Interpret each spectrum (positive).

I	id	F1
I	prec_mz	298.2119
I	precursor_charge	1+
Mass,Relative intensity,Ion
281.185,100,C15H25N2O3+ (loss of NH3)
298.211,55,C15H28N3O3+ (precursor)
193.097,53,
211.108,27,C10H15N2O3+ (loss of C5H13N)
151.086,18,C8H11N2O+ (loss of C7H17NO2)
133.075,14,C8H9N2+ (loss of C7H19NO3)
263.173,13,C15H23N2O2+ (loss of H2O + NH3)
175.086,13,
282.186,12,
181.132,10,C10H17N2O+ (loss of C5H11NO2)
194.099,7,
135.055,6,C7H7N2O+ (loss of C8H21NO2)
251.137,5,
239.170,4,
END
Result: Composition C15H28N3O3+; not identified further. tR 120 s.

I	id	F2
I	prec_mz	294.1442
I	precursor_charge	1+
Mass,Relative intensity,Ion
145.076,100,C9H9N2+ (loss of C5H11NO4)
147.092,71,
294.143,58,C14H20N3O4+ (precursor)
165.102,52,C9H13N2O+ (loss of C5H7NO3)
274.117,21,
132.067,19,C8H8N2+•
133.076,19,C8H9N2+ (loss of C6H11NO4)
135.092,18,
118.065,16,C8H8N+ (loss of C6H12N2O4)
163.122,16,C10H15N2+ (loss of C4H5NO4)
248.140,15,C13H18N3O2+ (loss of CH2O2)
146.081,14,
131.059,12,C8H7N2+ (loss of C6H13NO4)
228.111,11,C13H14N3O+ (loss of CH6O3)
END
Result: Likely formula C14H19N3O4 ([M+H]+, ion C14H20N3O4+). tR 105 s.

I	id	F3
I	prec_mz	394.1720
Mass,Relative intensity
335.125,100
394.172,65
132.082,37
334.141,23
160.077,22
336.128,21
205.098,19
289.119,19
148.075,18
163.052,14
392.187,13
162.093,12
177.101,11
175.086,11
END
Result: No confident match or formula. tR 121 s.

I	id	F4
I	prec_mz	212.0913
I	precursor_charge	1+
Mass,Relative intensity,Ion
136.075,100,C8H10NO+ (loss of C2H4O3)
166.086,90,C9H12NO2+ (loss of CH2O2)
108.044,38,C6H6NO+ (loss of C4H8O3)
148.075,25,C9H10NO+ (loss of CH2O2 + H2O)
120.080,19,C8H10N+ (loss of C2H4O4)
80.051,16,
118.065,15,C8H8N+ (loss of C2H6O4)
164.070,14,C9H10NO2+ (loss of CH4O2)
87.045,12,C4H7O2+ (loss of C6H7NO2)
149.081,8,
167.088,7,
137.078,7,
132.080,6,C9H10N+ (loss of CH4O4)
108.080,5,C7H10N+ (loss of C3H4O4)
END
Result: Likely formula C10H13NO4 ([M+H]+, ion C10H14NO4+). tR 139 s.
Candidates for C10H13NO4 [M+H]+, with the chance of each: 4-[2-formyl-5-(hydroxymethyl)pyrrol-1-yl]butanoic acid, O=Cc1ccc(CO)n1CCCC(=O)O 33%; 2-[2-formyl-5-(hydroxymethyl)pyrrol-1-yl]butanoic acid, CCC(C(=O)O)n1c(C=O)ccc1CO 4%; not listed 63%

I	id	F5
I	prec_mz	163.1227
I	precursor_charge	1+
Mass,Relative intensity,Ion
163.122,100,C10H15N2+ (precursor)
122.084,35,C7H10N2+•
121.075,35,C7H9N2+ (loss of C3H6)
133.075,15,C8H9N2+ (loss of C2H6)
147.091,15,
139.087,14,
146.083,11,
161.107,8,
132.066,6,
80.052,6,
135.093,5,
123.088,5,
159.093,4,
END
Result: Composition C10H15N2+; not identified further. tR 111 s.

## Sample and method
Sample origin: Solanum tuberosum
Instrument: maXis
Study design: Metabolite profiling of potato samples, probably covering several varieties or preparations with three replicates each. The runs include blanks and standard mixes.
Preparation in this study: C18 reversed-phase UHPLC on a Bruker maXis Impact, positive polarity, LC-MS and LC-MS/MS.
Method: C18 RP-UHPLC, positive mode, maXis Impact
Data set: Food potato 2018
Keywords: Food, potato
Repository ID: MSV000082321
